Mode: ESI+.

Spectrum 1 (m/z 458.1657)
207.065 100 C11H11O4+
175.039 77 C10H7O3+
136.076 29 C8H10NO+
440.155 29 C20H26NO10+ (loss of H2O)
422.145 28 C20H24NO9+ (loss of 2 H2O)
125.047 24 C6H7NO2+•
147.044 22 C9H7O2+
119.050 18 C8H7O+
198.076 16 C9H12NO4+
180.065 13 C9H10NO3+
152.071 11 C8H10NO2+
177.054 6 C10H9O3+
81.034 3
85.029 3
458.166 2 precursor
127.039 2
58.066 2
91.055 2
ID: Ion C20H28NO11+, likely [M+H]+ of C20H27NO11; structure open. Collision energy 27.5.

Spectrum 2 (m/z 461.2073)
461.207 100 precursor
333.099 7 C20H15NO4+•
318.077 6 C19H12NO4+ (loss of C8H17NO)
320.092 2 C19H14NO4+ (loss of C8H15NO)
332.093 2 C20H14NO4+ (loss of C7H15NO)
432.181 2 C26H26NO5+ (loss of CH3N)
433.211 1 C26H29N2O4+ (loss of CO)
334.106 1
416.185 1 C26H26NO4+ (loss of CH3NO)
404.185 1 C25H26NO4+ (loss of C2H3NO)
336.122 1 C20H18NO4+ (loss of C7H11NO)
444.181 1 C27H26NO5+ (loss of NH3)
ID: Ion formula C27H29N2O5+; adduct and structure open. Collision energy 27.5.

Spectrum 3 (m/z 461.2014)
99.045 100 C5H7O2+
141.055 14 C7H9O3+
109.029 13 C6H5O2+
127.039 12 C6H7O3+
81.034 10 C5H5O+
323.112 9
225.076 8 C11H13O5+
85.029 7 C4H5O2+
207.066 7 C11H11O4+
243.086 6 C11H15O6+
73.029 5 C3H5O2+
53.040 5 C4H5+
239.092 5 C12H15O5+
69.034 3
ID: Ion C21H33O11+, likely [M+H]+ of C21H32O11; structure open. Class: Carboxylic acids and derivatives. Collision energy 27.5.

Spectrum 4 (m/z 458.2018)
180.102 100 C10H14NO2+
163.075 35 C10H11O2+
145.065 12 C10H9O+
137.060 4
117.070 2
ID: Best ion formula, uncertain: C21H32NO10+. Collision energy 27.5.

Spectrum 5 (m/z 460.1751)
460.176 100 precursor
444.145 37 C26H22NO6+ (loss of CH4)
416.149 25 C25H22NO5+ (loss of C2H4O)
445.152 25 C26H23NO6+•
430.129 21 C25H20NO6+ (loss of C2H6)
320.129 15 C20H18NO3+ (loss of C7H8O3)
428.152 7
292.134 5 C19H18NO2+ (loss of C8H8O4)
334.108 4 C20H16NO4+ (loss of C7H10O2)
320.092 4 C19H14NO4+ (loss of C8H12O2)
402.135 4 C24H20NO5+ (loss of C3H6O)
429.122 3
338.136 2
401.126 2
336.124 2 C20H18NO4+ (loss of C7H8O2)
291.125 1
319.084 1
305.109 1
ID: Ion formula C27H26NO6+; adduct and structure open. Collision energy 27.5.

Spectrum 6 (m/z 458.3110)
458.311 100 precursor
114.055 86 C5H8NO2+
156.065 69 C7H10NO3+
158.081 65 C7H12NO3+
112.076 34 C6H10NO+
128.071 24 C6H10NO2+
412.306 20 C23H42NO5+ (loss of CH2O2)
394.296 20 C23H40NO4+ (loss of CH2O2 + H2O)
202.071 19 C8H12NO5+
68.050 16 C4H6N+
160.061 9 C6H10NO4+
440.301 8 C24H42NO6+ (loss of H2O)
95.086 8 C7H11+
364.284 7 C22H38NO3+ (loss of C2H6O4)
346.275 7 C22H36NO2+ (loss of C2H8O5)
318.279 6 C21H36NO+ (loss of C3H8O6)
348.289 6 C22H38NO2+ (loss of C2H6O5)
84.081 5 C5H10N+
ID: Ion formula C24H44NO7+; adduct and structure open. Collision energy 27.5.

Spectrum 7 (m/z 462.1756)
121.065 100 C8H9O+
147.044 84 C9H7O2+
163.039 76 C9H7O3+
462.173 32 precursor
444.165 25 C23H26NO8+ (loss of H2O)
426.156 22 C23H24NO7+ (loss of 2 H2O)
282.134 14 C14H20NO5+ (loss of C9H8O4)
122.060 13 C7H8NO+
99.045 11 C5H7O2+
246.113 8 C14H16NO3+
107.049 6 C7H7O+
145.029 6 C9H5O2+
119.050 6 C8H7O+
85.029 5 C4H5O2+
309.097 5 C15H17O7+ (loss of C8H11NO2)
165.055 4 C9H9O3+
264.123 4 C14H18NO4+ (loss of C9H10O5)
126.055 4 C6H8NO2+
ID: Ion formula C23H28NO9+; adduct and structure open. Class: Cinnamic acids and derivatives. Collision energy 27.5.

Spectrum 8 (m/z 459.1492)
99.045 100 C5H7O2+
81.034 11 C5H5O+
117.055 9 C5H9O3+
97.029 7 C5H5O2+
53.040 4 C4H5+
85.029 4 C4H5O2+
127.039 4
ID: Best ion formula, uncertain: C20H27O12+. Collision energy 27.5.

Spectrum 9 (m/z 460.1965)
298.143 100 C18H20NO3+ (loss of C6H10O5)
460.198 51 precursor
298.108 15 C17H16NO4+ (loss of C7H14O4)
283.120 5
72.080 4 C4H10N+
192.101 2
97.028 2
ID: Ion formula C24H30NO8+; adduct and structure open. Collision energy 27.5.

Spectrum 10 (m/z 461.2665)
98.985 100 H4O4P+
183.042 85 C5H12O5P+
155.010 78 C3H8O5P+
335.258 76 C21H35O3+ (loss of C2H7O4P)
95.086 54 C7H11+
81.071 53 C6H9+
127.016 39 C2H8O4P+
67.055 39 C5H7+
93.071 36 C7H9+
261.221 30 C18H29O+
79.055 22 C6H7+
109.102 22 C8H13+
107.086 20 C8H11+
69.071 19 C5H9+
121.102 17 C9H13+
119.086 16 C9H11+
443.255 16 C23H40O6P+ (loss of H2O)
105.070 15 C8H9+
ID: Ion C23H42O7P+, likely [M+H]+ of C23H41O7P; structure open. Class: Glycerophospholipids. Collision energy 27.5.
Chance of each structure for C23H41O7P [M+H]+: CCC=CCC=CCC=CCCCCCCCC(=O)OCC(O)COP(=O)(O)OCC (0.43) | CCC=CCC=CCC=CCCCCCCCC(=O)OC(CO)COP(=O)(O)OCC (in silico) (0.04) | other (0.53)

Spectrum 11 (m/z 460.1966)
298.145 100 C18H20NO3+ (loss of C6H10O5)
460.198 51 precursor
298.109 38 C17H16NO4+ (loss of C7H14O4)
283.120 4
ID: Ion formula C24H30NO8+; adduct and structure open. Collision energy 27.5.

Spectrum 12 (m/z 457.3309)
179.106 100 C11H15O2+
137.096 63 C9H13O+
457.331 58 precursor
95.050 40 C6H7O+
95.086 35 C7H11+
107.086 20 C8H11+
93.070 17 C7H9+
109.102 17 C8H13+
81.071 16 C6H9+
123.117 13 C9H15+
67.055 13 C5H7+
121.101 11 C9H13+
133.101 11 C10H13+
135.117 10 C10H15+
119.086 6 C9H11+
161.096 6 C11H13O+
109.065 5 C7H9O+
131.086 5 C10H11+
ID: Ion formula C29H45O4+; adduct and structure open. Collision energy 27.5.

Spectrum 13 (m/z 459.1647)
339.123 100 C20H19O5+ (loss of C4H8O4)
167.070 94 C9H11O3+
351.123 38 C21H19O5+ (loss of C3H8O4)
175.076 37 C11H11O2+
441.154 27 C24H25O8+ (loss of H2O)
187.076 26 C12H11O2+
383.149 26 C22H23O6+ (loss of C2H4O3)
340.131 24 C20H20O5+•
255.086 17 C12H15O6+
319.096 17
321.113 16 C20H17O4+ (loss of C4H10O5)
337.106 15 C20H17O5+ (loss of C4H10O4)
161.059 15 C10H9O2+
395.150 15 C23H23O6+ (loss of CH2O2 + H2O)
199.076 13 C13H11O2+
153.055 13 C8H9O3+
151.075 13 C9H11O2+
291.102 13 C19H15O3+ (loss of C5H12O6)
ID: Ion formula C24H27O9+; adduct and structure open. Collision energy 27.5.

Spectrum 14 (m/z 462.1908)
462.190 100 precursor
318.076 9 C19H12NO4+ (loss of C8H16O2)
333.099 8 C20H15NO4+•
332.092 4 C20H14NO4+ (loss of C7H14O2)
336.123 3 C20H18NO4+ (loss of C7H10O2)
320.091 3 C19H14NO4+ (loss of C8H14O2)
229.050 2 C13H9O4+
230.081 2 C13H12NO3+
228.065 1 C13H10NO3+
308.092 1 C18H14NO4+ (loss of C9H14O2)
322.108 1 C19H16NO4+ (loss of C8H12O2)
404.185 1 C25H26NO4+ (loss of C2H2O2)
432.180 1 C26H26NO5+ (loss of CH2O)
434.199 1
199.039 1 C12H7O3+
321.100 1
416.184 1 C26H26NO4+ (loss of CH2O2)
444.179 1
ID: Ion formula C27H28NO6+; adduct and structure open. Class: Benzophenanthridine alkaloids. Collision energy 27.5.

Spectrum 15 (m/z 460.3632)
215.128 100 C11H19O4+
460.364 43 precursor
97.102 12 C7H13+
125.096 11 C8H13O+
55.055 4 C4H7+
83.086 4
107.086 4
67.055 2
189.112 2
ID: Level 4: C25H50NO6+. Collision energy 27.5.

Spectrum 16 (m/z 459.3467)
459.347 100 precursor
81.071 61 C6H9+
277.216 45 C18H29O2+ (loss of C11H18O2)
95.086 38 C7H11+
121.101 38 C9H13+
147.117 37 C11H15+
119.086 36 C9H11+
107.086 35 C8H11+
67.055 34 C5H7+
105.071 32 C8H9+
93.070 32 C7H9+
79.055 28 C6H7+
135.117 27 C10H15+
69.071 23 C5H9+
109.101 23 C8H13+
133.101 20 C10H13+
91.055 20 C7H7+
145.102 19 C11H13+
ID: Ion formula C29H47O4+; adduct and structure open. Collision energy 27.5.

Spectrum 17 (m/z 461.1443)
299.091 100 C17H15O5+ (loss of C6H10O5)
284.068 28 C16H12O5+•
461.143 3 precursor
320.093 3
321.095 2
ID: Ion formula C23H25O10+; adduct and structure open. Collision energy 27.5.
Chance of each structure for C23H24O10 [M+H]+: 6,4'-Dimethoxyisoflavone-7-glucoside, COc1ccc(-c2coc3cc(OC4OC(CO)C(O)C(O)C4O)c(OC)cc3c2=O)cc1 (0.08) | COc1ccc(-c2cc(=O)c3cc(OC)c(OC4OC(CO)C(O)C(O)C4O)cc3o2)cc1 (0.06) | COc1ccc(-c2coc3c(OC)cc(OC4OC(CO)C(O)C(O)C4O)cc3c2=O)cc1 (0.06) | Andrographidine C, COc1cc(OC2OC(CO)C(O)C(O)C2O)c2c(=O)cc(-c3ccccc3)oc2c1OC (0.03) | other (0.77)

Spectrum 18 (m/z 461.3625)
443.352 100 C29H47O3+ (loss of H2O)
425.342 63 C29H45O2+ (loss of 2 H2O)
69.071 37 C5H9+
57.071 31 C4H9+
107.050 30 C7H7O+
83.086 30 C6H11+
182.154 30
369.355 26
95.086 26 C7H11+
81.071 25 C6H9+
107.086 24 C8H11+
71.086 24 C5H11+
189.091 18 C12H13O2+
93.071 17 C7H9+
85.102 17 C6H13+
161.097 16 C11H13O+
105.070 11 C8H9+
132.102 10
ID: Ion formula C29H49O4+; adduct and structure open. Class: Steroids and steroid derivatives. Collision energy 27.5.

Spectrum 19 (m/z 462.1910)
462.191 100 precursor
318.076 8 C19H12NO4+ (loss of C8H16O2)
333.100 7 C20H15NO4+•
332.092 4 C20H14NO4+ (loss of C7H14O2)
336.124 2 C20H18NO4+ (loss of C7H10O2)
320.093 1 C19H14NO4+ (loss of C8H14O2)
404.185 1 C25H26NO4+ (loss of C2H2O2)
432.183 1
434.197 1 C26H28NO5+ (loss of CO)
444.180 1 C27H26NO5+ (loss of H2O)
321.099 1
ID: Ion formula C27H28NO6+; adduct and structure open. Class: Benzophenanthridine alkaloids. Collision energy 27.5.

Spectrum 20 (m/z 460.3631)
215.128 100 C11H19O4+
460.364 46 precursor
97.102 14 C7H13+
125.096 12 C8H13O+
55.055 4
107.086 4
83.086 3
67.055 3
189.112 2
ID: Formula only (level 4): ion C25H50NO6+; adduct uncertain. Collision energy 27.5.

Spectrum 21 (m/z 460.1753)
460.175 100 precursor
444.144 34 C26H22NO6+ (loss of CH4)
445.152 28 C26H23NO6+•
416.149 24 C25H22NO5+ (loss of C2H4O)
430.128 19 C25H20NO6+ (loss of C2H6)
320.128 17 C20H18NO3+ (loss of C7H8O3)
318.076 10 C19H12NO4+ (loss of C8H14O2)
428.151 5 C26H22NO5+ (loss of CH4O)
402.132 4
320.092 3 C19H14NO4+ (loss of C8H12O2)
401.125 3
429.121 2
334.109 1 C20H16NO4+ (loss of C7H10O2)
305.107 1
276.102 1
399.151 1
292.134 1
415.143 1
ID: Ion formula C27H26NO6+; adduct and structure open. Collision energy 27.5.

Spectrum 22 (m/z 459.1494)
99.045 100 C5H7O2+
81.034 10 C5H5O+
117.055 10 C5H9O3+
97.029 6 C5H5O2+
85.029 5 C4H5O2+
53.040 4 C4H5+
69.034 4
261.097 4
127.039 4
145.050 3
ID: Best ion formula, uncertain: C20H27O12+. Collision energy 27.5.

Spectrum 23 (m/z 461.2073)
461.207 100 precursor
333.099 7 C20H15NO4+•
318.077 6 C19H12NO4+ (loss of C8H17NO)
320.092 2 C19H14NO4+ (loss of C8H15NO)
332.093 2 C20H14NO4+ (loss of C7H15NO)
432.181 2 C26H26NO5+ (loss of CH3N)
433.211 1 C26H29N2O4+ (loss of CO)
334.106 1
416.185 1 C26H26NO4+ (loss of CH3NO)
404.185 1 C25H26NO4+ (loss of C2H3NO)
336.122 1 C20H18NO4+ (loss of C7H11NO)
444.181 1 C27H26NO5+ (loss of NH3)
ID: Ion formula C27H29N2O5+; adduct and structure open. Class: Benzophenanthridine alkaloids. Collision energy 27.5.

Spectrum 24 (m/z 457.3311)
179.107 100 C11H15O2+
457.332 50 precursor
197.117 50 C11H17O3+
137.096 22 C9H13O+
95.086 19 C7H11+
109.102 17 C8H13+
107.086 17 C8H11+
95.050 16 C6H7O+
81.071 16 C6H9+
261.221 15 C18H29O+ (loss of C11H16O3)
151.112 12 C10H15O+
135.117 10 C10H15+
133.101 9 C10H13+
67.055 9 C5H7+
93.071 9 C7H9+
123.117 8 C9H15+
121.102 8 C9H13+
149.133 7 C11H17+
ID: Ion formula C29H45O4+; adduct and structure open. Collision energy 27.5.

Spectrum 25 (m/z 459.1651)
207.065 100 C11H11O4+
459.166 76 precursor
179.070 33 C10H11O3+
167.070 22 C9H11O3+
305.101 17 C16H17O6+ (loss of C8H10O3)
181.049 15 C9H9O4+
329.100 11
205.087 9 C12H13O3+
95.050 9 C6H7O+
334.109 7
231.102 6 C14H15O3+
277.108 6 C15H17O5+ (loss of C9H10O4)
359.153 4
227.072 3
187.076 3
107.049 3
173.060 3
361.129 3
ID: Ion formula C24H27O9+; adduct and structure open. Collision energy 27.5.

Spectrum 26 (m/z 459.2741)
459.273 100 precursor
441.264 87 C27H37O5+ (loss of H2O)
169.101 23 C13H13+
367.226 23 C24H31O3+ (loss of C3H8O3)
181.101 17 C14H13+
81.034 16 C5H5O+
183.117 16 C14H15+
349.215 16 C24H29O2+ (loss of C3H10O4)
81.071 16 C6H9+
67.055 15 C5H7+
195.117 15 C15H15+
145.101 14 C11H13+
167.086 14 C13H11+
155.086 13 C12H11+
79.055 13 C6H7+
211.112 12 C15H15O+
197.096 12 C14H13O+
197.133 11 C15H17+
ID: Ion formula C27H39O6+; adduct and structure open. Collision energy 27.5.

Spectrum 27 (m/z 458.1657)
207.065 100 C11H11O4+
175.039 77 C10H7O3+
136.076 29 C8H10NO+
440.155 29 C20H26NO10+ (loss of H2O)
422.145 28 C20H24NO9+ (loss of 2 H2O)
125.047 24 C6H7NO2+•
147.044 22 C9H7O2+
119.050 18 C8H7O+
198.076 16 C9H12NO4+
180.065 13 C9H10NO3+
152.071 11 C8H10NO2+
177.054 6 C10H9O3+
81.034 3
85.029 3
458.166 2 precursor
127.039 2
58.066 2
91.055 2
ID: Ion C20H28NO11+, likely [M+H]+ of C20H27NO11; structure open. Collision energy 27.5.

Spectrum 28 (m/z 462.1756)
121.065 100 C8H9O+
147.044 84 C9H7O2+
163.039 76 C9H7O3+
462.173 32 precursor
444.165 25 C23H26NO8+ (loss of H2O)
426.156 22 C23H24NO7+ (loss of 2 H2O)
282.134 14 C14H20NO5+ (loss of C9H8O4)
122.060 13 C7H8NO+
99.045 11 C5H7O2+
246.113 8 C14H16NO3+
107.049 6 C7H7O+
145.029 6 C9H5O2+
119.050 6 C8H7O+
85.029 5 C4H5O2+
309.097 5 C15H17O7+ (loss of C8H11NO2)
165.055 4 C9H9O3+
264.123 4 C14H18NO4+ (loss of C9H10O5)
126.055 4 C6H8NO2+
ID: Ion formula C23H28NO9+; adduct and structure open. Class: Cinnamic acids and derivatives. Collision energy 27.5.

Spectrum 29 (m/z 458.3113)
156.066 100 C7H10NO3+
458.312 93 precursor
114.055 88 C5H8NO2+
158.081 45 C7H12NO3+
202.071 39 C8H12NO5+
128.071 28 C6H10NO2+
112.076 23 C6H10NO+
160.061 22 C6H10NO4+
412.306 21 C23H42NO5+ (loss of CH2O2)
68.050 18 C4H6N+
394.296 18 C23H40NO4+ (loss of CH2O2 + H2O)
440.302 14 C24H42NO6+ (loss of H2O)
172.061 11 C7H10NO4+
364.285 9 C22H38NO3+ (loss of C2H6O4)
422.290 4 C24H40NO5+ (loss of 2 H2O)
100.076 3
318.280 3
348.290 3
ID: Ion formula C24H44NO7+; adduct and structure open. Collision energy 27.5.

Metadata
Species named by the depositors: Coptis chinensis
Instrument: Q Exactive
Dataset: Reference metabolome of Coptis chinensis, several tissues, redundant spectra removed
